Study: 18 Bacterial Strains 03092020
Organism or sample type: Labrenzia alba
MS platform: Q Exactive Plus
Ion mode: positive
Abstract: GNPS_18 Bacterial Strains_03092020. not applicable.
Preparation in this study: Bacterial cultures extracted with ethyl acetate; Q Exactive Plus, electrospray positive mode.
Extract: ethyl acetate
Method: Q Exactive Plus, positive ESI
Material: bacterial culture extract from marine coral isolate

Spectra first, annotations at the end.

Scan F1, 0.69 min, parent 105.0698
53.0389 6 C4H5+ loss of C4H4
69.0234 2
69.0368 1
79.0542 25 C6H7+ loss of C2H2
95.0493 9
99.0028 1
103.0544 17
105.0699 100 precursor
Scan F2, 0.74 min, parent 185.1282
55.0180 2
57.0339 4
68.9917 2
69.0336 2
69.0699 11 C5H9+
70.0651 13 C4H8N+
71.0491 5 C4H7O+
72.0444 8 C3H6NO+
72.0809 5 C4H10N+
79.0542 2
84.0807 20 C5H10N+
84.9596 21
86.0600 9 C4H8NO+ loss of C5H9NO
86.0964 100 C5H12N+ loss of C4H5NO2
97.0648 4 C6H9O+ loss of C3H8N2O
97.0758 4
102.9704 3
107.0853 3
111.0440 3
112.0756 2
112.1119 27 C7H14N+ loss of C2H3NO2
114.0549 4
114.0912 16 C6H12NO+ loss of C3H5NO
115.0865 39 C5H11N2O+ loss of C4H6O
125.0595 6 C7H9O2+ loss of C2H8N2
129.1020 56 C6H13N2O+ loss of C3H4O
130.0497 6
139.0752 3
140.1068 27 C8H14NO+ loss of CH3NO
143.9970 3
157.1334 19 C8H17N2O+ loss of CO
162.0074 2
167.1063 2
167.1180 8 C9H15N2O+ loss of H2O
168.0803 3
185.1282 71 precursor
Scan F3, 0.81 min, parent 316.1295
70.0652 8 C4H8N+
98.0600 3
125.0709 14 C6H9N2O+
132.0444 6 C8H6NO+
137.0711 1
145.0763 2
146.0602 100 C9H8NO+
153.0660 3
164.0932 2
165.0663 1
173.0709 4 C10H9N2O+
195.0766 4 C9H11N2O3+
224.1189 1
252.1137 3
253.0973 6 C15H13N2O2+ loss of CH5NO2
270.1237 4
280.1072 1
298.1187 14 C16H16N3O3+ loss of H2O
Scan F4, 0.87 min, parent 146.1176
57.0337 3
68.0496 2
68.9779 3
86.0601 5 C4H8NO+ loss of C3H8O
86.0964 100 C5H12N+ loss of C2H4O2
91.0545 2
96.8593 1
100.0758 2
118.0651 6
120.0442 1
122.0191 2
123.9642 4
124.0146 2
128.0496 3
128.0705 2
128.1084 1
132.0677 1
146.1178 4 precursor
Scan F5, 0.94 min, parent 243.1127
57.0701 8 C4H9+
68.0496 17 C4H6N+
69.0699 19 C5H9+
70.0651 22 C4H8N+
84.0444 39 C4H6NO+
84.0808 8 C5H10N+
85.0648 5 C5H9O+
85.0760 5 C4H9N2+
86.0600 46 C4H8NO+
86.0964 79
91.0543 13 C7H7+
102.0550 70 C4H8NO2+
113.0710 7 C5H9N2O+
114.0550 11 C5H8NO2+
114.0913 27
120.0806 9 C8H10N+
129.0658 12 C5H9N2O2+
140.0704 17 C7H10NO2+
141.0659 10 C6H9N2O2+
142.0865 5
151.0500 5 C7H7N2O2+ loss of C7H8
151.1231 16
152.0581 28 C7H8N2O2+•
153.1387 9
160.1121 44 C11H14N+ loss of C3HNO2
169.1335 9
170.0965 15 C12H12N+ loss of C2H3NO2
181.1334 17
187.1228 100 C12H15N2+ loss of C2O2
197.1283 80
198.1123 8
209.1285 9
211.1443 4
215.1181 90 C13H15N2O+ loss of CO
225.1236 35
243.1129 34 precursor
Scan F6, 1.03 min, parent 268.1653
68.0496 6 C4H6N+
70.0651 1
86.0601 9 C4H8NO+
86.0964 79 C5H12N+
89.0598 1
114.0549 22 C5H8NO2+
136.0620 2
153.1387 2
181.1335 4
199.1440 2
227.1392 100 C11H19N2O3+ loss of C2H3N
Scan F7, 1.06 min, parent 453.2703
68.0496 11 C4H6N+
70.0653 3
86.0600 18 C4H8NO+
86.0964 23 C5H12N+
114.0550 1
114.0911 1
136.1122 1
153.1388 7 C9H17N2+
181.1334 12 C10H17N2O+
199.1442 4
209.1290 2
227.1392 100 C11H19N2O3+
Scan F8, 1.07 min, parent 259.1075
56.0497 5 C3H6N+
57.0336 1
68.0495 7 C4H6N+
82.0650 5 C5H8N+
83.0602 1
84.0444 3
86.0600 8 C4H8NO+
91.0543 23 C7H7+
95.0491 2
101.0711 10 C4H9N2O+
103.0543 5 C8H7+
112.0394 2
113.0706 2
118.0651 4
120.0807 7 C8H10N+
127.0753 5 C7H11O2+
130.0497 2
140.0577 2
141.0656 1
144.0812 3
146.0602 7 C9H8NO+
158.0969 2
159.1015 2
167.0731 1
167.1182 3
168.0807 50 C12H10N+ loss of C2H5NO3
170.0966 2
176.1068 5 C11H14NO+ loss of C3HNO2
185.1072 74 C12H13N2+ loss of C2H2O3
186.0912 2
195.0915 1
203.1177 33 C12H15N2O+ loss of C2O2
213.1023 5 C13H13N2O+ loss of CH2O2
227.1391 9
231.1129 100 C13H15N2O2+ loss of CO
241.0970 3
Scan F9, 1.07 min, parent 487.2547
68.0495 16 C4H6N+
69.0323 1
69.0356 2
70.0651 5 C4H8N+
86.0600 33 C4H8NO+
86.0964 13 C5H12N+
91.0544 1
103.0544 1
114.0549 3
120.0807 42 C8H10N+
131.0490 2
153.1387 5 C9H17N2+
170.0686 5
170.0966 3
181.1331 6 C10H17N2O+
187.1233 5 C12H15N2+
199.1437 1
209.1291 2
215.1181 10 C13H15N2O+
227.1392 44 C11H19N2O3+
233.1283 7 C13H17N2O2+
261.1231 100 C14H17N2O3+
Scan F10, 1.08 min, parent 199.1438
55.0544 3
57.0702 3
68.0493 4
69.0699 12 C5H9+
70.0652 13 C4H8N+
72.0808 12 C4H10N+
74.0964 24 C4H12N+
83.0855 3
86.0600 41 C4H8NO+
86.0964 100 C5H12N+
91.0543 2
93.0700 6 C7H9+
97.0077 10
97.0649 13 C6H9O+
97.0757 3
100.0757 9 C5H10NO+ loss of C5H9NO
106.9920 12
111.1169 5 C8H15+ loss of C2H4N2O2
121.0644 3
121.1014 2
125.0025 33
125.0607 3
125.0700 3
126.1279 7 C8H16N+ loss of C2H3NO2
135.0804 5 C9H11O+ loss of CH8N2O
136.1121 7 C9H14N+ loss of CH5NO2
139.0753 6 C8H11O2+ loss of C2H8N2
149.0125 3
153.0911 3
153.1385 4
154.1226 4 C9H16NO+ loss of CH3NO
158.0029 14
171.1495 6 C9H19N2O+ loss of CO
176.0134 11
182.1175 18 C10H16NO2+ loss of NH3
199.1446 29 precursor
Scan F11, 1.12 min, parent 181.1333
56.9649 2
68.0495 17 C4H6N+
69.0699 7 C5H9+
70.0651 21 C4H8N+
79.0542 2
84.0808 5 C5H10N+ loss of C5H7NO
85.0761 2
86.0600 3
86.0964 8 C5H12N+ loss of C5H5NO
93.0700 2
96.0807 7 C6H10N+ loss of C4H7NO
97.0758 5 C5H9N2+ loss of C5H8O
98.0965 3
107.0857 2
111.0915 10 C6H11N2+ loss of C4H6O
111.9680 5
113.0708 6 C5H9N2O+ loss of C5H8
114.0548 10
120.0808 2
121.0647 2
121.0840 9
121.1011 3
124.0505 4
124.1120 22 C8H14N+ loss of C2H3NO
125.0708 6 C6H9N2O+ loss of C4H8
126.1276 7 C8H16N+ loss of C2HNO
129.9790 3
135.0804 3
145.0762 4
153.1032 3
153.1387 100 C9H17N2+ loss of CO
157.9740 2
163.0181 3
163.0868 10
163.1230 6 C10H15N2+ loss of H2O
181.1334 85 precursor
Scan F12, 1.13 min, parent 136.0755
70.0652 1
81.0698 1
91.0543 100 C7H7+ loss of CH3NO
92.0577 2
109.0648 1
118.0649 2
118.0861 2
136.0756 27 precursor

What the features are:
F1 (105.0698): Ion formula C8H9+; adduct and structure open.
F2 (185.1282): Ion formula C9H17N2O2+; adduct and structure open. Class: Carboxylic acids and derivatives.
F3 (316.1295): Likely formula C16H17N3O4 ([M+H]+, ion C16H18N3O4+).
Ranked candidates for C16H17N3O4 [M+H]+: Asperochramide D, O=C1NC(CC2(O)C(=O)Nc3ccccc32)C(=O)N2CCCC12, p=28%; O=C1C2CC3(O)c4cccc(O)c4NC3N2C(=O)C2CCCN12 (in silico), p=3%; something else, p=69%
F4 (146.1176): Ion formula C7H16NO2+; adduct and structure open. Class: Carboxylic acids and derivatives.
F5 (243.1127): Ion formula C14H15N2O2+; adduct and structure open.
Ranked candidates: cyclo(6,7-en-Pro-Phe), O=C1NC(Cc2ccccc2)C(=O)N2CCC=C12 as [M+H]+, p=47%; cyclo(-L-Phe-D-6-Hyp), O=C1C(Cc2ccccc2)N=C(O)C2(O)CCCN12 as [M+H-H2O]+, p=8%; 3S-hydroxylcyclo(S-Pro-S-Phe), O=C1NC(Cc2ccccc2)C(=O)N2C(O)CCC12 as [M+H-H2O]+, p=4%; something else, p=41%
F6 (268.1653): Ion formula C13H22N3O3+; adduct and structure open. This ion alone may not settle the call.
F7 (453.2703): Ion formula C22H37N4O6+; adduct and structure open. Class: Carboxylic acids and derivatives. Confidence 1.00.
F8 (259.1075): Ion formula C14H15N2O3+; adduct and structure open.
F9 (487.2547): Ion formula C25H35N4O6+; adduct and structure open. Class: Carboxylic acids and derivatives.
F10 (199.1438): Ion formula C10H19N2O2+; adduct and structure open. This ion alone may not settle the call. Confidence 0.93.
F11 (181.1333): Ion formula probably C10H17N2O+. Confidence 0.59.
F12 (136.0755): Ion formula C8H10NO+; adduct and structure open. Confidence 1.00.
